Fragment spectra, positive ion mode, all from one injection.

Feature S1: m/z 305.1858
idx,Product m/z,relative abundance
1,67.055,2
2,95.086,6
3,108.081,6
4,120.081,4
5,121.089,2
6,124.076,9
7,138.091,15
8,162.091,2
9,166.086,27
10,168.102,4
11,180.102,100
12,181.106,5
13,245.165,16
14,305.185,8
The ion is C17H25N2O3+. Confidence 0.98. RT 206 s.
Peaks:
  95.086 C7H11+
  108.081 C7H10N+
  124.076 C7H10NO+
  138.091 C8H12NO+
  166.086 C9H12NO2+
  168.102 C9H14NO2+
  180.102 C10H14NO2+
  245.165 C15H21N2O+ (C2H4O2 lost)
  305.185 C17H25N2O3+ (precursor)

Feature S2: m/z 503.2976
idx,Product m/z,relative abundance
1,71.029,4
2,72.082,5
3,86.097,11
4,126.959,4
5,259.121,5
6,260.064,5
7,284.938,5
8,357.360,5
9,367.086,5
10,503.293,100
Not annotated. RT 211 s.

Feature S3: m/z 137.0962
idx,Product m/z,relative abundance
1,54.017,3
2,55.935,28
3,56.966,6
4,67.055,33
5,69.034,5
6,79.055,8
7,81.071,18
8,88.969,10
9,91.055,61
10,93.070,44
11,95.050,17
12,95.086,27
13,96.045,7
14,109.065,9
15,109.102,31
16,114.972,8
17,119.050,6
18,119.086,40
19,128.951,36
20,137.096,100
The ion is C9H13O+. Confidence 1.00. RT 207 s.
Peaks:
  67.055 C5H7+ (C4H6O lost)
  69.034 C4H5O+ (C5H8 lost)
  79.055 C6H7+ (C3H6O lost)
  81.071 C6H9+ (C3H4O lost)
  91.055 C7H7+ (C2H6O lost)
  93.070 C7H9+ (C2H4O lost)
  95.050 C6H7O+ (C3H6 lost)
  95.086 C7H11+ (C2H2O lost)
  109.065 C7H9O+ (C2H4 lost)
  109.102 C8H13+ (CO lost)
  119.086 C9H11+ (H2O lost)
  137.096 C9H13O+ (precursor)

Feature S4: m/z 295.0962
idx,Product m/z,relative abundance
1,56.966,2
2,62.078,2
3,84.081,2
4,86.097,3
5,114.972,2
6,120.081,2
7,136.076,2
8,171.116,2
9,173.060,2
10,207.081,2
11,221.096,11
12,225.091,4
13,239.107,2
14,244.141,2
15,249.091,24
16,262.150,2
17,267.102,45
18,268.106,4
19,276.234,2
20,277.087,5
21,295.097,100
The ion is C18H15O4+. Confidence 1.00. RT 204 s.
Peaks:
  173.060 C11H9O2+
  207.081 C15H11O+ (C3H4O3 lost)
  221.096 C16H13O+ (C2H2O3 lost)
  225.091 C15H13O2+ (C3H2O2 lost)
  239.107 C16H15O2+ (C2O2 lost)
  249.091 C17H13O2+ (CH2O2 lost)
  267.102 C17H15O3+ (CO lost)
  277.087 C18H13O3+ (H2O lost)
  295.097 C18H15O4+ (precursor)

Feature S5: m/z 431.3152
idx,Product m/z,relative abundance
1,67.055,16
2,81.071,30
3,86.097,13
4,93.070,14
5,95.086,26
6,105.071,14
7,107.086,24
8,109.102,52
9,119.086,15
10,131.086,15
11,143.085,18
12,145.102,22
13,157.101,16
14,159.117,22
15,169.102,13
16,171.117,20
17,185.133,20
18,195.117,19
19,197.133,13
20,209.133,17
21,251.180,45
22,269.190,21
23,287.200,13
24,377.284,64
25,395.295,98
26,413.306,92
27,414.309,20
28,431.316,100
Level 4: C27H43O4+. RT 204 s.
Peaks:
  67.055 C5H7+
  81.071 C6H9+
  93.070 C7H9+
  95.086 C7H11+
  105.071 C8H9+
  107.086 C8H11+
  109.102 C8H13+
  119.086 C9H11+
  131.086 C10H11+
  143.085 C11H11+
  145.102 C11H13+
  157.101 C12H13+
  159.117 C12H15+
  169.102 C13H13+
  171.117 C13H15+
  185.133 C14H17+
  195.117 C15H15+
  197.133 C15H17+
  209.133 C16H17+
  269.190 C19H25O+
  377.284 C27H37O+ (3 H2O lost)
  395.295 C27H39O2+ (2 H2O lost)
  413.306 C27H41O3+ (H2O lost)
  431.316 C27H43O4+ (precursor)

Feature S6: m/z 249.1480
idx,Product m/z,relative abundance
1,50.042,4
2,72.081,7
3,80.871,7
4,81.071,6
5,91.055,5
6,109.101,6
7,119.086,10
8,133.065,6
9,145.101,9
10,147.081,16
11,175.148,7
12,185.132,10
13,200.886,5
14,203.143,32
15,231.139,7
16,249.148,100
C15H21O3+; most likely C15H20O3 as [M+H]+. No structure assigned. Confidence 0.77. RT 203 s.
Peaks:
  81.071 C6H9+
  91.055 C7H7+
  109.101 C8H13+
  119.086 C9H11+
  133.065 C9H9O+
  145.101 C11H13+
  147.081 C10H11O+
  175.148 C13H19+ (C2H2O3 lost)
  185.132 C14H17+ (CH2O2 + H2O lost)
  203.143 C14H19O+ (CH2O2 lost)
  231.139 C15H19O2+ (H2O lost)
  249.148 C15H21O3+ (precursor)
Structure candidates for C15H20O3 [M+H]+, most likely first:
  Quadrone, CC1(C)CC23C4COC(=O)C2CCC1C3CC4=O: 0.22
  Terrecyclic Acid, C=C1C(=O)CC2C3CCC(C(=O)O)C12CC3(C)C: 0.06
  Merulidial, CC1(C)CC2=C(C=O)C3(C=O)CC3(C)C(O)C2C1: 0.03
  none of these: 0.69

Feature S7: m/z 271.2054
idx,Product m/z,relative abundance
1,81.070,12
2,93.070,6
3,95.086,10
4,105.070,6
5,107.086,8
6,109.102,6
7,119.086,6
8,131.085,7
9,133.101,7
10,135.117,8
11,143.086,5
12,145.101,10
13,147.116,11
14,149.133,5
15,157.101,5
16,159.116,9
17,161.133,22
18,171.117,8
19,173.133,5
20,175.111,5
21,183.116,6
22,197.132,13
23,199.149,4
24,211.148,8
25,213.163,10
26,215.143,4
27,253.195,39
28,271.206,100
The ion is C19H27O+. Confidence 1.00. RT 210 s.
Peaks:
  81.070 C6H9+
  93.070 C7H9+
  95.086 C7H11+
  105.070 C8H9+
  107.086 C8H11+
  109.102 C8H13+
  119.086 C9H11+
  131.085 C10H11+
  133.101 C10H13+
  135.117 C10H15+
  143.086 C11H11+
  145.101 C11H13+
  147.116 C11H15+
  149.133 C11H17+
  157.101 C12H13+
  159.116 C12H15+
  161.133 C12H17+
  171.117 C13H15+
  173.133 C13H17+ (C6H10O lost)
  175.111 C12H15O+ (C7H12 lost)
  183.116 C14H15+ (C5H12O lost)
  197.132 C15H17+ (C4H10O lost)
  199.149 C15H19+ (C4H8O lost)
  211.148 C16H19+ (C3H8O lost)
  213.163 C16H21+ (C3H6O lost)
  215.143 C15H19O+ (C4H8 lost)
  253.195 C19H25+ (H2O lost)
  271.206 C19H27O+ (precursor)

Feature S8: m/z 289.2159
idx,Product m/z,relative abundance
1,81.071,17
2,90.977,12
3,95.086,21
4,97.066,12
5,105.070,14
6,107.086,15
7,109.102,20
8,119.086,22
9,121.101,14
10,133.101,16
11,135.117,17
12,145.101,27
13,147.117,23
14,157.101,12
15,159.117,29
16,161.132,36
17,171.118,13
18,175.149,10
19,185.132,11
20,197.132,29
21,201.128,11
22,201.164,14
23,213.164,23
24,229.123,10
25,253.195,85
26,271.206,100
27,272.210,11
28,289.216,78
The ion is C19H29O2+. Confidence 1.00. RT 209 s.
Peaks:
  81.071 C6H9+
  95.086 C7H11+
  97.066 C6H9O+
  105.070 C8H9+
  107.086 C8H11+
  109.102 C8H13+
  119.086 C9H11+
  121.101 C9H13+
  133.101 C10H13+
  135.117 C10H15+
  145.101 C11H13+
  147.117 C11H15+
  157.101 C12H13+
  159.117 C12H15+
  161.132 C12H17+
  175.149 C13H19+
  185.132 C14H17+
  201.128 C14H17O+ (C5H12O lost)
  201.164 C15H21+ (C4H8O2 lost)
  213.164 C16H21+ (C3H8O2 lost)
  253.195 C19H25+ (2 H2O lost)
  271.206 C19H27O+ (H2O lost)
  289.216 C19H29O2+ (precursor)
Structure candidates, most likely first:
  CC12CC(O)C3C(CCC4CC(O)CCC43C)C1CCC2=O as [M+H-H2O]+: 0.17
  Dehydroepiandrosterone, CC12CCC3C(CC=C4CC(O)CCC43C)C1CCC2=O as [M+H]+: 0.13
  CC12CC(=O)C3C(CCC4CCCCC43C)C1CCC2=O as [M+H]+: 0.08
  CC12CCCC1C1CCC3CC(=O)CCC3(C)C1C(=O)C2 as [M+H]+ (in silico): 0.03
  none of these: 0.59

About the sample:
Source: Rattus norvegicus
Mass spectrometer: Q Exactive
Study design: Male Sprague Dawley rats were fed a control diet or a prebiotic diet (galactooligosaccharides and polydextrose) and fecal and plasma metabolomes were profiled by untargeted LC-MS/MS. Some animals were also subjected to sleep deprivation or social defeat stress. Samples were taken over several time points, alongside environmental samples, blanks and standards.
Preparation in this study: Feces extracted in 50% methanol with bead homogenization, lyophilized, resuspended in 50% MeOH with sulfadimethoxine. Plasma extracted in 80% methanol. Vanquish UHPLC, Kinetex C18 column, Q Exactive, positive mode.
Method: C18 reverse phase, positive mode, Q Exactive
Extract: methanol-water methanol-water (1:1)
Material: feces
Sleep: ad libitum
Treatment: control diet
Strain: Sprague Dawley
Latitude and longitude as deposited: 42.06 N, 87.67 W
Time: time point 4
Project: ONR Primary - Stool and Plasma
